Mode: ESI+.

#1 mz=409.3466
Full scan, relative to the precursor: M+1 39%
strong (>30%): 95.0861 [C7H11+] 67.0551 [C5H7+] 105.0704 [C8H9+] 81.0706 [C6H9+] 119.0858 [C9H11+] 107.0860 [C8H11+] 91.0549 [C7H7+] 93.0705 [C7H9+] 109.1016 [C8H13+] 133.1014 [C10H13+] 79.0550 [C6H7+] 55.0552 [C4H7+] 69.0707 [C5H9+] 121.1015 [C9H13+]
-> Ion formula C29H45O+; adduct and structure open. (p = 0.99). RT 11.8 min. Energy setting: 60.

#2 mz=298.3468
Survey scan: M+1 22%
strong (>30%): 298.3469 [C20H44N+ precursor] 57.0708 [C4H9+]
medium (5-30%): 186.2218 [C12H28N+ loss of C8H16] 71.0863 [C5H11+] 102.1282 [C6H16N+ loss of C14H28]
weak (<5%): 257.1142 85.1018 [C6H13+] 193.8118 86.9669
-> Ion formula C20H44N+; adduct and structure open. (p = 1.00). RT 12.2 min. Energy setting: 60.

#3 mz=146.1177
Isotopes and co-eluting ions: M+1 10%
strong (>30%): 73.0292 [C3H5O2+ loss of C4H11N] 64.9281 146.1176 [C7H16NO2+ precursor]
medium (5-30%): 100.1126 [C6H14N+ loss of CH2O2] 123.9646 74.0972 [C4H12N+ loss of C3H4O2] 72.0816 [C4H10N+ loss of C3H6O2]
weak (<5%): 62.9299 58.0660 [C3H8N+ loss of C4H8O2]
-> Ion formula C7H16NO2+; adduct and structure open. (p = 1.00). RT 12.2 min. Energy setting: 60.

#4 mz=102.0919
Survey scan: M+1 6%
strong (>30%): 102.0919 [C5H12NO+ precursor] 58.0661 [C3H8N+ loss of C2H4O]
medium (5-30%): 74.0972 [C4H12N+ loss of CO]
weak (<5%): 61.0405 72.0816 [C4H10N+ loss of CH2O] 56.0504 60.0453
-> Ion formula C5H12NO+; adduct and structure open. (p = 1.00). RT 12.1 min. Energy setting: 60.

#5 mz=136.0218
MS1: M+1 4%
strong (>30%): 136.0217 [C7H6NS+ precursor]
medium (5-30%): 109.0111 [C6H5S+ loss of HCN]
weak (<5%): 65.0395 [C5H5+ loss of C2HNS] 91.0549 95.0498 53.0394
-> Ion formula C7H6NS+; adduct and structure open. Likely class: Benzothiazoles. (p = 1.00). RT 11.7 min. Energy setting: 60.

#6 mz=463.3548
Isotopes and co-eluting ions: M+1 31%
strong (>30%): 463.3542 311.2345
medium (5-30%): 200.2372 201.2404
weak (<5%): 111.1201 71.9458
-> Unassigned. RT 12.3 min. Energy setting: 60.

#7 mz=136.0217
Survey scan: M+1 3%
strong (>30%): 136.0217 [C7H6NS+ precursor]
medium (5-30%): 109.0111 [C6H5S+ loss of HCN] 65.0395 [C5H5+ loss of C2HNS]
weak (<5%): 95.0499 91.0550 53.0395
-> Ion formula C7H6NS+; adduct and structure open. (p = 1.00). RT 12.2 min. Energy setting: 60.

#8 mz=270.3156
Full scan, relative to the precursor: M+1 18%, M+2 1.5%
strong (>30%): 270.3155 [C18H40N+ precursor]
medium (5-30%): 186.2217 [C12H28N+ loss of C6H12] 57.0708 [C4H9+] 102.1283 [C6H16N+ loss of C12H24]
weak (<5%): 85.1019 [C6H13+ loss of C12H27N] 184.2059 100.1119 94.0247 150.0988
-> Ion formula C18H40N+; adduct and structure open. (p = 1.00). RT 12.2 min. Energy setting: 60.

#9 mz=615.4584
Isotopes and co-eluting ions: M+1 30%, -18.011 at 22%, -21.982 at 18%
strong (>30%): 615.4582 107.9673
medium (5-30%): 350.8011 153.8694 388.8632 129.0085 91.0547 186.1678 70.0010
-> Unassigned. RT 12.0 min. Energy setting: 60.

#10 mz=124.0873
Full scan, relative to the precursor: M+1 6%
strong (>30%): 124.0873 [C6H10N3+ precursor]
medium (5-30%): 83.0611 [C4H7N2+ loss of C2H3N]
weak (<5%): 107.0609 [C6H7N2+ loss of NH3] 56.0505 [C3H6N+ loss of C3H4N2] 84.0452 80.0505 [C5H6N+ loss of CH4N2] 96.0450
-> Ion formula C6H10N3+; adduct and structure open. (p = 1.00). RT 12.0 min. Energy setting: 60.

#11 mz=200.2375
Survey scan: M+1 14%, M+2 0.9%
strong (>30%): 200.2375 [C13H30N+ precursor]
medium (5-30%): 116.1438 [C7H18N+ loss of C6H12] 57.0708 [C4H9+ loss of C9H21N]
weak (<5%): 85.1020 [C6H13+ loss of C7H17N] 114.1286
-> Ion formula C13H30N+; adduct and structure open. Likely class: Organonitrogen compounds. (p = 1.00). RT 11.9 min. Energy setting: 60.

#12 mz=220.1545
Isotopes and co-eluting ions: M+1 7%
strong (>30%): 58.0660 [C3H8N+ loss of C7H14O4]
medium (5-30%): 98.0970 [C6H12N+ loss of C4H10O4] 116.1073 [C6H14NO+ loss of C4H8O3] 220.1547 [C10H22NO4+ precursor] 156.9704 90.9483
weak (<5%): 72.9380 133.9536
-> Ion formula C10H22NO4+; adduct and structure open. (p = 0.99). RT 12.2 min. Energy setting: 60.

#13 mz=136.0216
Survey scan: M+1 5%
strong (>30%): 136.0217 [C7H6NS+ precursor]
medium (5-30%): 109.0111 [C6H5S+ loss of HCN]
weak (<5%): 91.0547 65.0394 [C5H5+ loss of C2HNS] 95.0496 109.0761 95.0610 53.0395 54.0346
-> Ion formula C7H6NS+; adduct and structure open. (p = 1.00). RT 12.3 min. Energy setting: 60.

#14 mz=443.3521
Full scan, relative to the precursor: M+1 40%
strong (>30%): 165.0912 [C10H13O2+] 81.0706 [C6H9+]
medium (5-30%): 55.0551 [C4H7+] 95.0863 [C7H11+] 79.0550 [C6H7+] 67.0551 [C5H7+] 57.0708 [C4H9+] 137.0963 [C9H13O+] 91.0546 [C7H7+] 69.0708 [C5H9+] 109.1017 [C8H13+] 149.0968 [C10H13O+] 205.1222 119.0859 [C9H11+]
-> Ion formula C29H47O3+; adduct and structure open. (p = 1.00). RT 11.7 min. Energy setting: 60.
Possible structures (probability): 0.17 13'-carboxy-alpha-tocopherol, Cc1c(C)c2c(c(C)c1O)CCC(C)(CCCC(C)CCCC(C)CCCC(C)C(=O)O)O2 as [M+H-H2O]+; 0.06 CC(C)=CCCC(C)=CCCC(C)=CCCC(C)(O)CCc1c(C)c(O)c(C)c(C)c1O as [M+H]+; 0.04 CC(C=O)=CCCC(C)CCCC(C)CCCC1(C)CCc2c(C)c(O)c(C)c(C)c2O1 as [M+H]+ (in silico); 0.73 other

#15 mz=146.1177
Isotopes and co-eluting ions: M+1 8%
strong (>30%): 73.0292 [C3H5O2+ loss of C4H11N] 64.9281 123.9647
medium (5-30%): 146.1177 [C7H16NO2+ precursor] 100.1126 [C6H14N+ loss of CH2O2] 74.0972 [C4H12N+ loss of C3H4O2] 72.0816 [C4H10N+ loss of C3H6O2] 62.9299
weak (<5%): 58.0660
-> Ion formula C7H16NO2+; adduct and structure open. (p = 1.00). RT 11.8 min. Energy setting: 60.

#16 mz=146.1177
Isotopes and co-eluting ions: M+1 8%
strong (>30%): 73.0292 [C3H5O2+ loss of C4H11N] 64.9281 146.1178 [C7H16NO2+ precursor]
medium (5-30%): 123.9647 100.1127 [C6H14N+ loss of CH2O2] 74.0972 [C4H12N+ loss of C3H4O2] 72.0816 [C4H10N+ loss of C3H6O2]
weak (<5%): 62.9299
-> Ion formula C7H16NO2+; adduct and structure open. (p = 1.00). RT 12.0 min. Energy setting: 60.

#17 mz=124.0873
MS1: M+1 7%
strong (>30%): 124.0872 [C6H10N3+ precursor]
medium (5-30%): 83.0612 [C4H7N2+ loss of C2H3N]
weak (<5%): 107.0607 [C6H7N2+ loss of NH3] 80.0500 [C5H6N+ loss of CH4N2] 56.0505 [C3H6N+ loss of C3H4N2]
-> Ion formula C6H10N3+; adduct and structure open. (p = 0.99). RT 11.8 min. Energy setting: 60.

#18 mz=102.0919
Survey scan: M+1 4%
strong (>30%): 102.0919 [C5H12NO+ precursor] 58.0661 [C3H8N+ loss of C2H4O]
medium (5-30%): 74.0972 [C4H12N+ loss of CO]
weak (<5%): 61.0405 72.0816 [C4H10N+ loss of CH2O] 60.0453 56.0504
-> Ion formula C5H12NO+; adduct and structure open. (p = 1.00). RT 11.9 min. Energy setting: 60.

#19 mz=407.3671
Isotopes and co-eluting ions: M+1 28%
strong (>30%): 81.0705 [C6H9+] 69.0707 [C5H9+] 95.0860 [C7H11+] 105.0705 [C8H9+] 67.0552 [C5H7+] 55.0551 [C4H7+] 93.0705 [C7H9+] 107.0860 [C8H11+] 91.0549 [C7H7+] 109.1016 [C8H13+] 121.1013 [C9H13+]
medium (5-30%): 79.0549 [C6H7+] 119.0860 [C9H11+] 133.1014 [C10H13+]
-> Ion formula C30H47+; adduct and structure open. (p = 0.91). RT 12.1 min. Energy setting: 60.

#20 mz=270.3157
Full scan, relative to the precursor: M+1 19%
strong (>30%): 270.3156 [C18H40N+ precursor]
medium (5-30%): 186.2220 [C12H28N+ loss of C6H12] 57.0708 [C4H9+]
weak (<5%): 102.1284 [C6H16N+ loss of C12H24] 85.1018 [C6H13+ loss of C12H27N] 184.2072 [C12H26N+ loss of C6H14] 137.8723 85.9479 112.1074 82.1166
-> Ion formula C18H40N+; adduct and structure open. (p = 1.00). RT 12.0 min. Energy setting: 60.

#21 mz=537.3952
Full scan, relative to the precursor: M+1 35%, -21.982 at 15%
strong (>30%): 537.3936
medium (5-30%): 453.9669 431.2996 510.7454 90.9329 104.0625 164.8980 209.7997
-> No confident match or formula. RT 11.8 min. Energy setting: 60.

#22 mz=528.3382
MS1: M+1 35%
strong (>30%): 87.0448 [C4H7O2+] 59.0501 [C3H7O+] 73.0292 [C3H5O2+]
medium (5-30%): 89.0603 [C4H9O2+]
weak (<5%): 107.9670 514.6729 303.6759 344.3440 346.7430 152.1109 96.9464 85.1202
-> Likely formula C24H46O11 ([M+NH4]+, ion C24H50NO11+). (p = 0.95). RT 12.1 min. Energy setting: 60.

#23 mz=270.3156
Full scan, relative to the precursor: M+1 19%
strong (>30%): 270.3156 [C18H40N+ precursor]
medium (5-30%): 186.2218 [C12H28N+ loss of C6H12] 57.0709 [C4H9+] 102.1283 [C6H16N+ loss of C12H24]
weak (<5%): 85.1018 [C6H13+ loss of C12H27N] 100.1127 [C6H14N+ loss of C12H26] 184.2065 [C12H26N+ loss of C6H14] 55.0551 [C4H7+] 53.0031
-> Ion formula C18H40N+; adduct and structure open. Likely class: Organonitrogen compounds. (p = 1.00). RT 11.8 min. Energy setting: 60.

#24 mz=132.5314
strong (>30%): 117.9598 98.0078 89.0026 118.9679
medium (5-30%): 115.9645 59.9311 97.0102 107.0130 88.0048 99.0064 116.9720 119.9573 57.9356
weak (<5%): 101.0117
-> Unassigned. RT 12.3 min. Energy setting: 60.

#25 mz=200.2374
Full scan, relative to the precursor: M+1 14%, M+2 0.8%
strong (>30%): 200.2373 [C13H30N+ precursor]
medium (5-30%): 116.1437 [C7H18N+ loss of C6H12] 57.0708 [C4H9+ loss of C9H21N]
weak (<5%): 85.1018 [C6H13+ loss of C7H17N] 114.1279
-> Ion formula C13H30N+; adduct and structure open. (p = 1.00). RT 12.2 min. Energy setting: 60.

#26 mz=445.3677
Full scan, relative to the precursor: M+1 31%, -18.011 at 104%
strong (>30%): 165.0912 [C10H13O2+] 69.0707 [C5H9+] 55.0551 [C4H7+]
medium (5-30%): 81.0707 [C6H9+] 137.0961 [C9H13O+] 57.0708 [C4H9+] 67.0551 [C5H7+] 149.0962 [C10H13O+] 95.0861 [C7H11+] 107.9672 205.1222 109.1017 [C8H13+] 83.0861 [C6H11+] 79.0549 [C6H7+]
-> Ion formula C29H49O3+; adduct and structure open. Likely class: Prenol lipids. (p = 1.00). RT 12.3 min. Energy setting: 60.

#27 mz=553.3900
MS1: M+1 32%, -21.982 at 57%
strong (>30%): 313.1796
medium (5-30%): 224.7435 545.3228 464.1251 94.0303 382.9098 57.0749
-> Unassigned. RT 12.3 min. Energy setting: 60.

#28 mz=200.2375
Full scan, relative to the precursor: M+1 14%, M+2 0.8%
strong (>30%): 200.2374 [C13H30N+ precursor] 116.1439 [C7H18N+ loss of C6H12]
medium (5-30%): 57.0709 [C4H9+ loss of C9H21N] 85.1018 [C6H13+ loss of C7H17N]
weak (<5%): 117.1469
-> Ion formula C13H30N+; adduct and structure open. Likely class: Organonitrogen compounds. (p = 1.00). RT 12.1 min. Energy setting: 60.

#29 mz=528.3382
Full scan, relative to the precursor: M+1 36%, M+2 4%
strong (>30%): 87.0448 [C4H7O2+] 59.0500 [C3H7O+] 73.0293 [C3H5O2+]
medium (5-30%): 89.0602 [C4H9O2+] 101.0597 [C5H9O2+]
weak (<5%): 335.2308 200.0690 144.0814 110.1209 119.8330 52.9208
-> Likely formula C24H46O11 ([M+NH4]+, ion C24H50NO11+). (p = 0.96). RT 11.9 min. Energy setting: 60.

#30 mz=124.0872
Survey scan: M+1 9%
strong (>30%): 124.0872 [C6H10N3+ precursor]
medium (5-30%): 83.0610 [C4H7N2+ loss of C2H3N]
weak (<5%): 107.0605 [C6H7N2+ loss of NH3] 86.8857 58.0514 56.0504 [C3H6N+ loss of C3H4N2]
-> Ion formula C6H10N3+; adduct and structure open. (p = 1.00). RT 12.3 min. Energy setting: 60.

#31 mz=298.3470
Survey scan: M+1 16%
strong (>30%): 298.3471 [C20H44N+ precursor] 57.0708 [C4H9+]
medium (5-30%): 186.2219 [C12H28N+ loss of C8H16] 71.0864 [C5H11+] 102.1281 [C6H16N+ loss of C14H28]
weak (<5%): 257.2672 55.0552 [C4H7+] 87.9277 211.0514
-> Ion formula C20H44N+; adduct and structure open. (p = 1.00). RT 11.8 min. Energy setting: 60.

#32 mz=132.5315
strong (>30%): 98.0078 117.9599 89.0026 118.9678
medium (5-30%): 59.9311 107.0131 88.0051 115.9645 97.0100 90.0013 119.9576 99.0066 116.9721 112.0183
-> No confident match or formula. RT 12.1 min. Energy setting: 60.

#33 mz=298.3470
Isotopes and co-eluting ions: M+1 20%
strong (>30%): 298.3468 [C20H44N+ precursor] 57.0708 [C4H9+]
medium (5-30%): 186.2221 [C12H28N+ loss of C8H16] 71.0863 [C5H11+]
weak (<5%): 102.1285 [C6H16N+ loss of C14H28] 257.1146 53.0030 85.1022 [C6H13+]
-> Ion formula C20H44N+; adduct and structure open. Likely class: Organonitrogen compounds. (p = 1.00). RT 12.1 min. Energy setting: 60.

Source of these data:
Organism: Rattus norvegicus
Mass spectrometer: Thermo Q Exactive Orbitrap
This injection: health: CCl4-induced liver fibrosis; time: 2 weeks; treatment: normal saline (CCl4 model control); material: feces; chromatography: Reversed phase; ACQUITY UPLC HSS T3 (100 x 2.1mm, 1.8um)
Project: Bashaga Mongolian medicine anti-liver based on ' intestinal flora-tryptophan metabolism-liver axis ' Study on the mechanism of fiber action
